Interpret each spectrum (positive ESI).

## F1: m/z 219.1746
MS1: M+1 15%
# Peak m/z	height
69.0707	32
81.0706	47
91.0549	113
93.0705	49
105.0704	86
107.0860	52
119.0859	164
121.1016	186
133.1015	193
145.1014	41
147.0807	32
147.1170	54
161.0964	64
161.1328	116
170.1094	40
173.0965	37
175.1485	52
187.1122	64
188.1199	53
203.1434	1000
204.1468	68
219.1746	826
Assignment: The ion is C15H23O+. Estimated probability 1.00. RT = 6.0 min CE 55.
Fragment ions: 81.0706: C6H9+; 91.0549: C7H7+; 93.0705: C7H9+; 105.0704: C8H9+; 107.0860: C8H11+; 119.0859: C9H11+; 121.1016: C9H13+; 133.1015: C10H13+; 145.1014: C11H13+; 147.1170: C11H15+; 161.0964: C11H13O+; 161.1328: C12H17+; 175.1485: C13H19+; 203.1434: C14H19O+; 219.1746: C15H23O+ precursor

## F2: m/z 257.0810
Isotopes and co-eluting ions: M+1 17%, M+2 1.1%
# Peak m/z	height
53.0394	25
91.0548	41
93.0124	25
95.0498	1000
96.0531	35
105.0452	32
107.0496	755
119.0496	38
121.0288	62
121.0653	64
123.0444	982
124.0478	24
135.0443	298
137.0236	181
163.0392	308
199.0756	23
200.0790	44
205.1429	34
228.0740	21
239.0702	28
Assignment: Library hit: Dihydrodaidzein; C15H12O4; [M+H]+; O=C1c2ccc(O)cc2OCC1c1ccc(O)cc1. RT = 6.0 min CE 55.
Fragment ions: 91.0548: C7H7+ benzyl/tropylium; 95.0498: C6H7O+; 107.0496: C7H7O+; 119.0496: C8H7O+; 121.0288: C7H5O2+; 121.0653: C8H9O+; 123.0444: C7H7O2+; 135.0443: C8H7O2+; 137.0236: C7H5O3+; 163.0392: C9H7O3+; 199.0756: C13H11O2+

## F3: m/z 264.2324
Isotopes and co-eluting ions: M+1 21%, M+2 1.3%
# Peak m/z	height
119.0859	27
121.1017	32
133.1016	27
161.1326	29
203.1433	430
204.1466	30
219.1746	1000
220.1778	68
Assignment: The ion is C17H30NO+. Class: Benzene and substituted derivatives. Estimated probability 1.00. RT = 6.0 min CE 55.
Fragment ions: 219.1746: C15H23O+

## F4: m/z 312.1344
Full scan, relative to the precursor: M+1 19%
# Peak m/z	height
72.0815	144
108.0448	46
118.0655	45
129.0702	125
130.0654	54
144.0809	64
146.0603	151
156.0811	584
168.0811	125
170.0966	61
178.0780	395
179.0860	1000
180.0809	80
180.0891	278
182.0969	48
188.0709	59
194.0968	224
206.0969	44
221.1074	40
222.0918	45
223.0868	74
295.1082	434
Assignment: Ion formula probably C17H18N3O3+. Estimated probability 0.63. RT = 6.0 min CE 55.
Fragment ions: 72.0815: C4H10N+; 108.0448: C6H6NO+; 118.0655: C8H8N+; 129.0702: C10H9+; 130.0654: C9H8N+; 144.0809: C10H10N+; 146.0603: C9H8NO+; 156.0811: C11H10N+; 168.0811: C12H10N+; 170.0966: C12H12N+; 178.0780: C14H10+•; 179.0860: C14H11+; 182.0969: C13H12N+; 188.0709: C11H10NO2+; 194.0968: C14H12N+; 206.0969: C15H12N+; 222.0918: C15H12NO+; 223.0868: C14H11N2O+; 295.1082: C17H15N2O3+

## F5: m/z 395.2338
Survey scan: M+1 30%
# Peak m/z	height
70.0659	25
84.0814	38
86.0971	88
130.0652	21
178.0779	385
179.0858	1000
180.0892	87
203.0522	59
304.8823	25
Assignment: The ion is C24H31N2O3+. Class: Fluorenes. Estimated probability 0.94. RT = 6.0 min CE 55.
Fragment ions: 86.0971: C5H12N+; 178.0779: C14H10+•; 179.0858: C14H11+

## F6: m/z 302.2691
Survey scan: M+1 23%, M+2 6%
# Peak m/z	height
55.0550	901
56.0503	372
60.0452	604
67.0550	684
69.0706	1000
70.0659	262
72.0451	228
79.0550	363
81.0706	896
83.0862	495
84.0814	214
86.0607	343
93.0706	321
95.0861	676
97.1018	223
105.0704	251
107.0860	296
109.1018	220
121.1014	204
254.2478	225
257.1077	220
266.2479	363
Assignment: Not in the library, but it fragments like SPB 17:1;O2 offset by +15.9949 = +O. Likely C17H35NO3, observed as [M+H]+. The link is tentative. RT = 6.1 min CE 55.
Fragment ions: 55.0550: C4H7+; 56.0503: C3H6N+; 60.0452: C2H6NO+; 67.0550: C5H7+; 69.0706: C5H9+; 70.0659: C4H8N+; 72.0451: C3H6NO+; 79.0550: C6H7+; 81.0706: C6H9+; 83.0862: C6H11+; 84.0814: C5H10N+; 86.0607: C4H8NO+; 93.0706: C7H9+; 95.0861: C7H11+; 97.1018: C7H13+; 107.0860: C8H11+; 109.1018: C8H13+; 121.1014: C9H13+

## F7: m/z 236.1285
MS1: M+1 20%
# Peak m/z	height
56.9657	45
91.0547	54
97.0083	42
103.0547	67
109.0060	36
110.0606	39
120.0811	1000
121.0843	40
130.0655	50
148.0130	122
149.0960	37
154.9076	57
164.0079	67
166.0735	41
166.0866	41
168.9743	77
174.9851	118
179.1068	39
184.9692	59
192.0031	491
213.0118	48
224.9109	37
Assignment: Ion C13H18NO3+, likely [M+H]+ of C13H17NO3; structure open. Class: Carboxylic acids and derivatives. Estimated probability 0.96. RT = 6.1 min CE 55.
Fragment ions: 91.0547: C7H7+; 103.0547: C8H7+; 120.0811: C8H10N+; 130.0655: C9H8N+; 166.0866: C9H12NO2+

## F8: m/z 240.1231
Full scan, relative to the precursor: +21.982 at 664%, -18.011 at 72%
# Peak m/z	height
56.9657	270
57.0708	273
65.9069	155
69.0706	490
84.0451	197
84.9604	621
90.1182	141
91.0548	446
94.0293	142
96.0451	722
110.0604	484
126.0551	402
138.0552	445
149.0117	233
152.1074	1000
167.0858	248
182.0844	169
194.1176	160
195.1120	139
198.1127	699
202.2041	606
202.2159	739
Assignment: Ion C12H18NO4+, likely [M+H]+ of C12H17NO4; structure open. Class: Carboxylic acids and derivatives. Estimated probability 0.93. RT = 6.1 min CE 55.
Fragment ions: 57.0708: C4H9+; 69.0706: C5H9+; 84.0451: C4H6NO+; 91.0548: C7H7+; 94.0293: C5H4NO+; 96.0451: C5H6NO+; 110.0604: C6H8NO+; 126.0551: C6H8NO2+; 138.0552: C7H8NO2+; 152.1074: C9H14NO+; 194.1176: C11H16NO2+; 198.1127: C10H16NO3+

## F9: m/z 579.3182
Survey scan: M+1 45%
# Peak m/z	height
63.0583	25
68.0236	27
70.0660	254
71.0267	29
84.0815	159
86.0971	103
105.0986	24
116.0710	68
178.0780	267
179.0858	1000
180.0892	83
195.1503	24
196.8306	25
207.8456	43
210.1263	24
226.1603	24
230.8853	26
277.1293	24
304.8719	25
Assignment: The ion is C32H43N4O6+. Estimated probability 0.93. RT = 6.2 min CE 55.
Fragment ions: 70.0660: C4H8N+; 84.0815: C5H10N+; 86.0971: C5H12N+; 116.0710: C5H10NO2+; 178.0780: C14H10+•; 179.0858: C14H11+

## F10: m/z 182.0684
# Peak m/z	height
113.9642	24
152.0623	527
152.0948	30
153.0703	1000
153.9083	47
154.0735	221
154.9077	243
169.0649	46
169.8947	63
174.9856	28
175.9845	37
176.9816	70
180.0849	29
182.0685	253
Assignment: Not annotated. RT = 6.2 min CE 55.

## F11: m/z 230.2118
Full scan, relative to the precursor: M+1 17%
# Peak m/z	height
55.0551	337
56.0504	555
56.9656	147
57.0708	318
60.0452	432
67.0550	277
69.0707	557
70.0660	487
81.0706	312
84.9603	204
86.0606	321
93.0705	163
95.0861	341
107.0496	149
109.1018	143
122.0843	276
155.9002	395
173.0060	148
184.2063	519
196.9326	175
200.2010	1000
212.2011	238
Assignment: The ion is C13H28NO2+. Estimated probability 0.99. RT = 6.2 min CE 55.
Fragment ions: 55.0551: C4H7+; 56.0504: C3H6N+; 57.0708: C4H9+; 60.0452: C2H6NO+; 67.0550: C5H7+; 69.0707: C5H9+; 70.0660: C4H8N+; 81.0706: C6H9+; 86.0606: C4H8NO+; 93.0705: C7H9+; 95.0861: C7H11+; 109.1018: C8H13+; 184.2063: C12H26N+; 200.2010: C12H26NO+; 212.2011: C13H26NO+

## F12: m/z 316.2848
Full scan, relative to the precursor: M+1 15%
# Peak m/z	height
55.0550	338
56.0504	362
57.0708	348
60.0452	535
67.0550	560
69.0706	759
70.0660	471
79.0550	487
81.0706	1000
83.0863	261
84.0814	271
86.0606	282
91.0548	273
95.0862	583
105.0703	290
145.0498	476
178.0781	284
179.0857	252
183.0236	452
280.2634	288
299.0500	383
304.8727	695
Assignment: Ion C18H38NO3+, likely [M+H]+ of C18H37NO3; structure open. Estimated probability 0.92. RT = 6.2 min CE 55.
Fragment ions: 55.0550: C4H7+; 56.0504: C3H6N+; 57.0708: C4H9+; 60.0452: C2H6NO+; 67.0550: C5H7+; 69.0706: C5H9+; 70.0660: C4H8N+; 79.0550: C6H7+; 81.0706: C6H9+; 83.0863: C6H11+; 84.0814: C5H10N+; 86.0606: C4H8NO+; 91.0548: C7H7+; 95.0862: C7H11+; 105.0703: C8H9+

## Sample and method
Species: Bacteroides fragilis
MS platform: Thermo Q-Exactive HF
This injection: method: Fmoc-derivatization-LC-HRMS; treatment: 13C-labelled inulin tracer; time: 24 h; material: microbial cells; strain: ATCC 25285
Project: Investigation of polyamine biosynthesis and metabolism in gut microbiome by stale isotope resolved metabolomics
